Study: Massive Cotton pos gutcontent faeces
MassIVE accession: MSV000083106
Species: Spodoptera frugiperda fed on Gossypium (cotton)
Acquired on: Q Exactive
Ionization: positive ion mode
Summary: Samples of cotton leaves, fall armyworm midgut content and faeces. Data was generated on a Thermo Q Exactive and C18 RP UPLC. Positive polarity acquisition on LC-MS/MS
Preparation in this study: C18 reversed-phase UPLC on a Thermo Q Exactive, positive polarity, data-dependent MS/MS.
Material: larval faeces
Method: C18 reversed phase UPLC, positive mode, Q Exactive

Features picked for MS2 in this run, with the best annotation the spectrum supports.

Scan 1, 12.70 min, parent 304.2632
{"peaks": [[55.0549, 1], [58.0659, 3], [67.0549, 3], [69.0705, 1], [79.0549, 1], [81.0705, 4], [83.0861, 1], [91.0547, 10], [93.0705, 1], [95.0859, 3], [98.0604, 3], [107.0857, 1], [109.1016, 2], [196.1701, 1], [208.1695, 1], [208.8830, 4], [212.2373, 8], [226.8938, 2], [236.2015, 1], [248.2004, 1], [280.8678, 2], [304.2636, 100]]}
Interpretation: The ion is C20H34NO+. Estimated probability 0.97.
Peak assignments: 55.0549 C4H7+; 58.0659 C3H8N+; 67.0549 C5H7+; 69.0705 C5H9+; 79.0549 C6H7+; 81.0705 C6H9+; 83.0861 C6H11+; 91.0547 C7H7+; 93.0705 C7H9+; 95.0859 C7H11+; 98.0604 C5H8NO+; 107.0857 C8H11+; 109.1016 C8H13+; 196.1701 C12H22NO+; 208.1695 C13H22NO+ loss of C7H12; 212.2373 C14H30N+ loss of C6H4O; 236.2015 C15H26NO+ loss of C5H8; 304.2636 C20H34NO+ precursor

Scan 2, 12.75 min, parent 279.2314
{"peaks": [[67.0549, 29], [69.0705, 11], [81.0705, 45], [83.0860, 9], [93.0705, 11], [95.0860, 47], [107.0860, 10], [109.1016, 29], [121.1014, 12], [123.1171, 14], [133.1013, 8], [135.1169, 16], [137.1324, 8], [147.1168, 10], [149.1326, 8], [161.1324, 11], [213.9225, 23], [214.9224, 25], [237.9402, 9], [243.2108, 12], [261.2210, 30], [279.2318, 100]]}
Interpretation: The ion is C18H31O2+. Class: Fatty Acyls. Estimated probability 1.00.
Peak assignments: 67.0549 C5H7+; 69.0705 C5H9+; 81.0705 C6H9+; 83.0860 C6H11+; 93.0705 C7H9+; 95.0860 C7H11+; 107.0860 C8H11+; 109.1016 C8H13+; 121.1014 C9H13+; 123.1171 C9H15+; 133.1013 C10H13+; 135.1169 C10H15+; 137.1324 C10H17+; 147.1168 C11H15+; 149.1326 C11H17+; 161.1324 C12H17+; 243.2108 C18H27+ loss of 2 H2O; 279.2318 C18H31O2+ precursor

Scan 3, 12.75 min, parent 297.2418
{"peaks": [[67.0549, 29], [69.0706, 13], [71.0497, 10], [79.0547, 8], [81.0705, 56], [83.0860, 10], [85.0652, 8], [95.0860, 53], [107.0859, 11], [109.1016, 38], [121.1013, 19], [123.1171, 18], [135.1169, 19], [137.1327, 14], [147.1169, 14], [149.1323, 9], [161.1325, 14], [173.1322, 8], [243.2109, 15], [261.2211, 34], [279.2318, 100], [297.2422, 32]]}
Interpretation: The ion is C18H33O3+. Estimated probability 1.00.
Peak assignments: 67.0549 C5H7+; 69.0706 C5H9+; 71.0497 C4H7O+; 79.0547 C6H7+; 81.0705 C6H9+; 83.0860 C6H11+; 85.0652 C5H9O+; 95.0860 C7H11+; 107.0859 C8H11+; 109.1016 C8H13+; 121.1013 C9H13+; 123.1171 C9H15+; 135.1169 C10H15+; 137.1327 C10H17+; 147.1169 C11H15+; 149.1323 C11H17+; 161.1325 C12H17+; 243.2109 C18H27+ loss of 3 H2O; 279.2318 C18H31O2+ loss of H2O; 297.2422 C18H33O3+ precursor

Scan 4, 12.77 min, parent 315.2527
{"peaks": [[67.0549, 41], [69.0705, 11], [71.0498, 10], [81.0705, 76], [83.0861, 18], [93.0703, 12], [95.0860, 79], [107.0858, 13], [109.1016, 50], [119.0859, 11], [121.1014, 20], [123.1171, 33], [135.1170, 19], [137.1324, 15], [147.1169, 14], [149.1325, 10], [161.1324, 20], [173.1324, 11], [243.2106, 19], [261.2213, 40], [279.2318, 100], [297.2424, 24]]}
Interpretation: Ion C18H35O4+, likely [M+H]+ of C18H34O4; structure open. Estimated probability 0.81.
Chance of each structure for C18H34O4 [M+H]+: 0.10 18-hydroxy-(9,10)-epoxy-octadecanoate, O=C(O)CCCCCCCC1OC1CCCCCCCCO; 0.90 something else
Peak assignments: 67.0549 C5H7+; 69.0705 C5H9+; 71.0498 C4H7O+; 81.0705 C6H9+; 83.0861 C6H11+; 93.0703 C7H9+; 95.0860 C7H11+; 107.0858 C8H11+; 109.1016 C8H13+; 119.0859 C9H11+; 121.1014 C9H13+; 123.1171 C9H15+; 135.1170 C10H15+; 137.1324 C10H17+; 147.1169 C11H15+; 149.1325 C11H17+; 161.1324 C12H17+; 173.1324 C13H17+; 243.2106 C18H27+ loss of H8O4; 261.2213 C18H29O+ loss of 3 H2O; 279.2318 C18H31O2+ loss of 2 H2O; 297.2424 C18H33O3+ loss of H2O

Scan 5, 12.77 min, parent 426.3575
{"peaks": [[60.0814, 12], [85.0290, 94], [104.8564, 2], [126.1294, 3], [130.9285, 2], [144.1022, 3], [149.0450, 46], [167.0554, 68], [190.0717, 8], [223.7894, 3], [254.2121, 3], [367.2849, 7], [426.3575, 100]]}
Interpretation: Fragments are those of a acylcarnitine. Mass fits CAR 18:1, C25H47NO4, as [M+H]+.
Peak assignments: 60.0814 C3H10N+; 85.0290 C4H5O2+; 367.2849 C22H39O4+ loss of C3H9N; 426.3575 C25H48NO4+ precursor

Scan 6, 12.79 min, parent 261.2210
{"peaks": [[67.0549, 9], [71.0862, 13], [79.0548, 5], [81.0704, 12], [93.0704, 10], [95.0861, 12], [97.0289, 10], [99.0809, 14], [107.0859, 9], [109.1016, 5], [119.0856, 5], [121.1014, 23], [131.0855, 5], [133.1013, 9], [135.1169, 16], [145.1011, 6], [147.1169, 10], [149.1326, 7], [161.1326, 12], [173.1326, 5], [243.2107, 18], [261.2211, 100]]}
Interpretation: The ion is C18H29O+. Estimated probability 1.00. Co-elutes with 2, which gives this ion as a fragment: possibly formed in the source.
Peak assignments: 67.0549 C5H7+; 71.0862 C5H11+; 79.0548 C6H7+; 81.0704 C6H9+; 93.0704 C7H9+; 95.0861 C7H11+; 99.0809 C6H11O+; 107.0859 C8H11+; 109.1016 C8H13+; 119.0856 C9H11+; 121.1014 C9H13+; 131.0855 C10H11+; 133.1013 C10H13+; 135.1169 C10H15+; 145.1011 C11H13+; 147.1169 C11H15+; 149.1326 C11H17+; 161.1326 C12H17+; 173.1326 C13H17+ loss of C5H12O; 243.2107 C18H27+ loss of H2O; 261.2211 C18H29O+ precursor

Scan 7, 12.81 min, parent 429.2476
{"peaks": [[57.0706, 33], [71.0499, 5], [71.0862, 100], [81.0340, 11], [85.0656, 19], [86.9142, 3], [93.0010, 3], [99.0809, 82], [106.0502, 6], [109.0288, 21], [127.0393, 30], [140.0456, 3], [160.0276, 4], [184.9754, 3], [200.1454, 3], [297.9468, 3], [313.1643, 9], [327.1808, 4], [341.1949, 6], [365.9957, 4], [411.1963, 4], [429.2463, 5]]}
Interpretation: The ion is C22H37O8+. Estimated probability 1.00.
Peak assignments: 57.0706 C4H9+; 71.0499 C4H7O+; 71.0862 C5H11+; 81.0340 C5H5O+; 85.0656 C5H9O+; 99.0809 C6H11O+; 109.0288 C6H5O2+; 127.0393 C6H7O3+; 327.1808 C17H27O6+; 429.2463 C22H37O8+ precursor

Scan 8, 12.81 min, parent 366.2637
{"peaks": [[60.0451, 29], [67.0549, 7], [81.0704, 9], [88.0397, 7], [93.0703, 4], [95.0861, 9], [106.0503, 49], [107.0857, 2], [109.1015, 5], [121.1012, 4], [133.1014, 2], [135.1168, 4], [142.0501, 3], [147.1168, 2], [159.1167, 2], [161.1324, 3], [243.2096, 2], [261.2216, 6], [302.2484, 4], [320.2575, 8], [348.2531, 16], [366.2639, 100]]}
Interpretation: The ion is C21H36NO4+. Class: Carboxylic acids and derivatives. Estimated probability 1.00.
Peak assignments: 60.0451 C2H6NO+; 67.0549 C5H7+; 81.0704 C6H9+; 88.0397 C3H6NO2+; 93.0703 C7H9+; 95.0861 C7H11+; 106.0503 C3H8NO3+; 107.0857 C8H11+; 109.1015 C8H13+; 121.1012 C9H13+; 135.1168 C10H15+; 142.0501 C6H8NO3+; 147.1168 C11H15+; 159.1167 C12H15+; 161.1324 C12H17+; 261.2216 C18H29O+; 302.2484 C20H32NO+ loss of CH2O2 + H2O; 348.2531 C21H34NO3+ loss of H2O; 366.2639 C21H36NO4+ precursor

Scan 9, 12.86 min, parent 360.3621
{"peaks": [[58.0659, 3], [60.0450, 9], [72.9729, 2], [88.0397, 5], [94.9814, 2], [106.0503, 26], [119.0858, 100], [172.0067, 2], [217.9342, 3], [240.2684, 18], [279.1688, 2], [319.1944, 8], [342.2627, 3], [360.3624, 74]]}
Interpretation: The ion is C25H46N+. Estimated probability 0.97.
Peak assignments: 119.0858 C9H11+; 240.2684 C16H34N+; 360.3624 C25H46N+ precursor

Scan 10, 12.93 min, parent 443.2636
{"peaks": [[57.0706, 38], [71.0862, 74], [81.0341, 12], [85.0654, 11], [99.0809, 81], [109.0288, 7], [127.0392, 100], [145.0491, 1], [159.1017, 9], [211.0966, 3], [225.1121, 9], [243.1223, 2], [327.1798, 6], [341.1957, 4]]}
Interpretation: The ion is C23H39O8+. Estimated probability 0.98.
Peak assignments: 57.0706 C4H9+; 71.0862 C5H11+; 81.0341 C5H5O+; 85.0654 C5H9O+; 99.0809 C6H11O+; 109.0288 C6H5O2+; 127.0392 C6H7O3+; 159.1017 C8H15O3+; 225.1121 C12H17O4+

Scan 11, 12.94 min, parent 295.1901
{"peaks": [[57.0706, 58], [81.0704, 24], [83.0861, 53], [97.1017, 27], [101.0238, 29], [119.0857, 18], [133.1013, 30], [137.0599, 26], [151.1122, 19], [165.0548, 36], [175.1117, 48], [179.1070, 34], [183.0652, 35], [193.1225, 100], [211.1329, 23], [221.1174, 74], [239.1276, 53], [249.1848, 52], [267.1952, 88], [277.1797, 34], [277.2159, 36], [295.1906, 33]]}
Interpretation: The ion is C17H27O4+. Estimated probability 0.99.
Peak assignments: 57.0706 C4H9+; 81.0704 C6H9+; 83.0861 C6H11+; 97.1017 C7H13+; 101.0238 C4H5O3+; 119.0857 C9H11+; 133.1013 C10H13+; 137.0599 C8H9O2+; 151.1122 C10H15O+; 165.0548 C9H9O3+; 175.1117 C12H15O+; 179.1070 C11H15O2+; 183.0652 C9H11O4+; 193.1225 C12H17O2+; 211.1329 C12H19O3+ loss of C5H8O; 221.1174 C13H17O3+ loss of C4H10O; 239.1276 C13H19O4+ loss of C4H8; 249.1848 C16H25O2+ loss of CH2O2; 277.1797 C17H25O3+ loss of H2O; 295.1906 C17H27O4+ precursor

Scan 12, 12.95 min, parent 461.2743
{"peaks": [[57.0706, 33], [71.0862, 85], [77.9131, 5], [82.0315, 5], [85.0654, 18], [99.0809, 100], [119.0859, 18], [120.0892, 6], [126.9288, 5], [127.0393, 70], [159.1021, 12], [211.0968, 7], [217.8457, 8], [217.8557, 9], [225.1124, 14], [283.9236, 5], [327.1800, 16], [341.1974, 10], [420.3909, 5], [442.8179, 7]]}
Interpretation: The ion is C23H41O9+. This ion alone may not settle the call. Estimated probability 0.90.
Peak assignments: 57.0706 C4H9+; 71.0862 C5H11+; 85.0654 C5H9O+; 99.0809 C6H11O+; 119.0859 C9H11+; 127.0393 C6H7O3+; 159.1021 C8H15O3+; 211.0968 C11H15O4+; 225.1124 C12H17O4+; 341.1974 C18H29O6+

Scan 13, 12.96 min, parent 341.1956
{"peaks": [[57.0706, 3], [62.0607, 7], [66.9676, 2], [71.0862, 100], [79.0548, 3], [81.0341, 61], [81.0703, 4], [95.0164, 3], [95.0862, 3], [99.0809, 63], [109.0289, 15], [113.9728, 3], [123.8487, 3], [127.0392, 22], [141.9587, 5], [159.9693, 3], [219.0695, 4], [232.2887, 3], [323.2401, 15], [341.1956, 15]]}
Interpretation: The ion is C18H29O6+. This ion alone may not settle the call. Estimated probability 0.97.
Peak assignments: 71.0862 C5H11+; 81.0341 C5H5O+; 81.0703 C6H9+; 99.0809 C6H11O+; 109.0289 C6H5O2+; 127.0392 C6H7O3+; 341.1956 C18H29O6+ precursor

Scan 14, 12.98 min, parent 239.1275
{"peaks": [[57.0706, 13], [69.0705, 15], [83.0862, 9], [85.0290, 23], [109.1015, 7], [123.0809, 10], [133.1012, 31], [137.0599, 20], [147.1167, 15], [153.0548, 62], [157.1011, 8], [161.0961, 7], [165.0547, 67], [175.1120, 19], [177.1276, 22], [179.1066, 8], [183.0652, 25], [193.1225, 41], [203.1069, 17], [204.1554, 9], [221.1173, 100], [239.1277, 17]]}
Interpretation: The ion is C13H19O4+. Estimated probability 0.99.
Peak assignments: 57.0706 C4H9+; 69.0705 C5H9+; 83.0862 C6H11+; 85.0290 C4H5O2+; 109.1015 C8H13+; 123.0809 C8H11O+; 133.1012 C10H13+; 137.0599 C8H9O2+; 147.1167 C11H15+ loss of C2H4O4; 153.0548 C8H9O3+ loss of C5H10O; 157.1011 C12H13+ loss of CH6O4; 161.0961 C11H13O+ loss of C2H6O3; 165.0547 C9H9O3+ loss of C4H10O; 175.1120 C12H15O+ loss of CH2O2 + H2O; 177.1276 C12H17O+ loss of CH2O3; 179.1066 C11H15O2+ loss of C2H4O2; 183.0652 C9H11O4+ loss of C4H8; 193.1225 C12H17O2+ loss of CH2O2; 203.1069 C13H15O2+ loss of 2 H2O; 221.1173 C13H17O3+ loss of H2O; 239.1277 C13H19O4+ precursor

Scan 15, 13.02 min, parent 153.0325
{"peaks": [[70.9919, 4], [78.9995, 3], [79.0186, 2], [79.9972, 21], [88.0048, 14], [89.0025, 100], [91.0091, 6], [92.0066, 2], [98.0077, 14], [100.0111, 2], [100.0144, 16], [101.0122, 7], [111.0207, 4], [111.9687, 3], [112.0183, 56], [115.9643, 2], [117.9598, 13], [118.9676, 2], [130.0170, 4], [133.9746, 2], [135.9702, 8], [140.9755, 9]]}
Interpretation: Unassigned.

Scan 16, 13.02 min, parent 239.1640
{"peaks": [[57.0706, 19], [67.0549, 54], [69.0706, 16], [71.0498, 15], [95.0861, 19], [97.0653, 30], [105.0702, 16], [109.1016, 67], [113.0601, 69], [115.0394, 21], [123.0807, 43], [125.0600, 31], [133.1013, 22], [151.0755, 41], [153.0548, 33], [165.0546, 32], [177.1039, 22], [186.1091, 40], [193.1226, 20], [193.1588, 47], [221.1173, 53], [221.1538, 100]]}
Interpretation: The ion is C14H23O3+. Estimated probability 0.99.
Peak assignments: 57.0706 C4H9+; 67.0549 C5H7+; 69.0706 C5H9+; 71.0498 C4H7O+; 95.0861 C7H11+; 97.0653 C6H9O+; 105.0702 C8H9+; 109.1016 C8H13+; 113.0601 C6H9O2+; 115.0394 C5H7O3+; 123.0807 C8H11O+; 125.0600 C7H9O2+; 133.1013 C10H13+; 151.0755 C9H11O2+ loss of C5H12O; 153.0548 C8H9O3+ loss of C6H14; 193.1226 C12H17O2+ loss of C2H6O; 193.1588 C13H21O+ loss of CH2O2; 221.1538 C14H21O2+ loss of H2O

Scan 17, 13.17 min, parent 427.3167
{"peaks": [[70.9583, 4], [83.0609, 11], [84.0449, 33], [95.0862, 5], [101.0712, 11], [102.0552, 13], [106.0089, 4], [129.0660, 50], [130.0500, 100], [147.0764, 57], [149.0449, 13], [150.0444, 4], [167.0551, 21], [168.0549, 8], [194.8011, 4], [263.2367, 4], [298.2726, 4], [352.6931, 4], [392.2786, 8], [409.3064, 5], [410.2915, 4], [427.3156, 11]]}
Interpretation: Ion C23H43N2O5+, likely [M+H]+ of C23H42N2O5; structure open. Class: Carboxylic acids and derivatives. Estimated probability 0.91.
Peak assignments: 83.0609 C4H7N2+; 84.0449 C4H6NO+; 95.0862 C7H11+; 101.0712 C4H9N2O+; 102.0552 C4H8NO2+; 129.0660 C5H9N2O2+; 130.0500 C5H8NO3+; 147.0764 C5H11N2O3+; 149.0449 C5H9O5+; 409.3064 C23H41N2O4+ loss of H2O; 410.2915 C23H40NO5+ loss of NH3; 427.3156 C23H43N2O5+ precursor

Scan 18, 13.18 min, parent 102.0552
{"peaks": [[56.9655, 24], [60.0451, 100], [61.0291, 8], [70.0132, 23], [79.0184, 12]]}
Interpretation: The ion is C4H8NO2+. Class: Carboxylic acids and derivatives. Estimated probability 0.99.
Peak assignments: 60.0451 C2H6NO+ loss of C2H2O; 61.0291 C2H5O2+ loss of C2H3N

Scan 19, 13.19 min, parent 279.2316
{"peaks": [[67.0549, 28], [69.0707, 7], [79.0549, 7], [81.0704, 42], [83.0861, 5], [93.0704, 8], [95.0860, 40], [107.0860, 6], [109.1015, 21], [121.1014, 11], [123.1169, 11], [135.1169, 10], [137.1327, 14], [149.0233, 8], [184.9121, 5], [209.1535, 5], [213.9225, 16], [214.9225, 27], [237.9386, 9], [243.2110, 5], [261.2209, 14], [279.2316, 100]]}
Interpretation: The ion is C18H31O2+. Class: Fatty Acyls. Estimated probability 1.00.
Peak assignments: 67.0549 C5H7+; 69.0707 C5H9+; 79.0549 C6H7+; 81.0704 C6H9+; 83.0861 C6H11+; 93.0704 C7H9+; 95.0860 C7H11+; 107.0860 C8H11+; 109.1015 C8H13+; 121.1014 C9H13+; 123.1169 C9H15+; 135.1169 C10H15+; 137.1327 C10H17+; 209.1535 C13H21O2+ loss of C5H10; 243.2110 C18H27+ loss of 2 H2O; 279.2316 C18H31O2+ precursor

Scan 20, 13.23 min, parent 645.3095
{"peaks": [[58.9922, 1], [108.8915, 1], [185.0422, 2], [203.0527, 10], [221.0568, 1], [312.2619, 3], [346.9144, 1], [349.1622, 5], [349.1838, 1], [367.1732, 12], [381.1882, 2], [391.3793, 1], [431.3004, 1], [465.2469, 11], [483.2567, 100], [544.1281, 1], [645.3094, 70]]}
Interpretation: Ion C29H50NaO14+, likely [M+Na]+ of C29H50O14; structure open. Class: Saccharolipids. Estimated probability 0.97.
Chance of each structure for C29H50O14 [M+Na]+: 0.13 CCC(C)CC(=O)OC1C(CO)OC(OC2(CO)OC(CO)C(O)C2O)C(OC(=O)C(C)CC)C1OC(=O)CC(C)CC; 0.13 O-acyl sugar AS5, CCCC(C)C(=O)OC1C(CO)OC(OC2(CO)OC(CO)C(O)C2O)C(OC(=O)C(C)CCC)C1OC(=O)C(C)CC; 0.09 CCC(C)CC(=O)OC1C(OC2(CO)OC(CO)C(O)C2O)OC(CO)C(OC(=O)C(C)CC)C1OC(=O)CC(C)CC; 0.06 CCC(C)C(=O)OC1C(CO)OC(OC2(CO)OC(CO)C(O)C2O)C(OC(=O)C(C)CC)C1OC(=O)CCCC(C)C; 0.59 something else
Peak assignments: 203.0527 C6H12NaO6+; 349.1622 C17H26NaO6+; 367.1732 C17H28NaO7+; 465.2469 C23H38NaO8+; 483.2567 C23H40NaO9+; 645.3094 C29H50NaO14+ precursor

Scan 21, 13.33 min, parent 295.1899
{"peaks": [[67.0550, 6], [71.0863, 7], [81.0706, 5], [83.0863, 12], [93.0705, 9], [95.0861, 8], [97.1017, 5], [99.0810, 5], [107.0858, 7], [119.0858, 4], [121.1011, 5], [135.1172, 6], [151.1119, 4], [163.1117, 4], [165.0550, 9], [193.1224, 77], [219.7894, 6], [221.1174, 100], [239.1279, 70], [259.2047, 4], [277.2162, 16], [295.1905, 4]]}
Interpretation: The ion is C17H27O4+. Estimated probability 0.99.
Peak assignments: 67.0550 C5H7+; 71.0863 C5H11+; 81.0706 C6H9+; 83.0863 C6H11+; 93.0705 C7H9+; 95.0861 C7H11+; 97.1017 C7H13+; 99.0810 C6H11O+; 107.0858 C8H11+; 119.0858 C9H11+; 121.1011 C9H13+; 135.1172 C10H15+; 151.1119 C10H15O+; 163.1117 C11H15O+; 165.0550 C9H9O3+; 193.1224 C12H17O2+; 221.1174 C13H17O3+ loss of C4H10O; 239.1279 C13H19O4+ loss of C4H8; 295.1905 C17H27O4+ precursor

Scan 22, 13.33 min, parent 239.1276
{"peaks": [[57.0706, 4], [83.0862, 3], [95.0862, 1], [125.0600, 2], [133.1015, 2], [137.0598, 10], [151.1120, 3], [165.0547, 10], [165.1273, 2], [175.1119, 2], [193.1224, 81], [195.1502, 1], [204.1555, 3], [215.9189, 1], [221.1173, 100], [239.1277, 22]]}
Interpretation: The ion is C13H19O4+. Estimated probability 1.00.
Peak assignments: 137.0598 C8H9O2+; 165.0547 C9H9O3+ loss of C4H10O; 193.1224 C12H17O2+ loss of CH2O2; 221.1173 C13H17O3+ loss of H2O; 239.1277 C13H19O4+ precursor

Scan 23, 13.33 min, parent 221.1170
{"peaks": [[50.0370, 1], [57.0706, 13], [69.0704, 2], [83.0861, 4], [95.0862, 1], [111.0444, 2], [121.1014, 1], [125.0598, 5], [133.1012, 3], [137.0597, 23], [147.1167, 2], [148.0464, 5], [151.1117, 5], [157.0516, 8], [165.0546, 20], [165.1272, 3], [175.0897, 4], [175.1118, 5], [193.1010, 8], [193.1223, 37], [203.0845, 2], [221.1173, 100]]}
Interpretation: The ion is C13H17O3+. Estimated probability 1.00.
Peak assignments: 57.0706 C4H9+; 69.0704 C5H9+; 83.0861 C6H11+; 95.0862 C7H11+; 111.0444 C6H7O2+; 125.0598 C7H9O2+ loss of C6H8O; 133.1012 C10H13+ loss of C3H4O3; 137.0597 C8H9O2+ loss of C5H8O; 147.1167 C11H15+ loss of C2H2O3; 151.1117 C10H15O+ loss of C3H2O2; 165.0546 C9H9O3+ loss of C4H8; 165.1272 C11H17O+ loss of C2O2; 175.1118 C12H15O+ loss of CH2O2; 193.1223 C12H17O2+ loss of CO; 221.1173 C13H17O3+ precursor

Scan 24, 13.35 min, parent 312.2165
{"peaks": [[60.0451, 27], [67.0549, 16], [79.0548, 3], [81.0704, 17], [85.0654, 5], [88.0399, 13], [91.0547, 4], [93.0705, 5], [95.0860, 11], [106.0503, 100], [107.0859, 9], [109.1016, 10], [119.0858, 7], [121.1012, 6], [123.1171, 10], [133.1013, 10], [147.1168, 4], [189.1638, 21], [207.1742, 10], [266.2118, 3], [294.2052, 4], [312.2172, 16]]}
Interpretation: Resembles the [M+H-H2O]+ spectrum of 3-hydroxylauroyl serine (CCCCCCCCCC(O)CC(=O)NC(CO)C(=O)O, m/z 286.2013); the precursor differs by +C2H2. (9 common, 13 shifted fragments) That gives C17H30NO4+. Reads as C2H2 more (two carbons and a double bond). The scaffold is a hypothesis.
Peak assignments: 60.0451 C2H6NO+; 67.0549 C5H7+; 79.0548 C6H7+; 81.0704 C6H9+; 85.0654 C5H9O+; 88.0399 C3H6NO2+; 93.0705 C7H9+; 95.0860 C7H11+; 106.0503 C3H8NO3+; 107.0859 C8H11+; 109.1016 C8H13+; 119.0858 C9H11+; 121.1012 C9H13+; 123.1171 C9H15+; 133.1013 C10H13+; 147.1168 C11H15+; 189.1638 C14H21+; 207.1742 C14H23O+; 266.2118 C16H28NO2+ loss of CH2O2; 312.2172 C17H30NO4+ precursor

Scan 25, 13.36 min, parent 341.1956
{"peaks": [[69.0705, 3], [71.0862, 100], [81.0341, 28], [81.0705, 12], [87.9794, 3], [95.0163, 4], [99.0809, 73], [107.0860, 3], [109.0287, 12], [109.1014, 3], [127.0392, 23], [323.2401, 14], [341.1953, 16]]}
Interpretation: Tentative composition C18H29O6+. This ion alone may not settle the call. Estimated probability 0.89.
Peak assignments: 71.0862 C5H11+; 81.0341 C5H5O+; 81.0705 C6H9+; 99.0809 C6H11O+; 109.0287 C6H5O2+; 127.0392 C6H7O3+; 341.1953 C18H29O6+ precursor
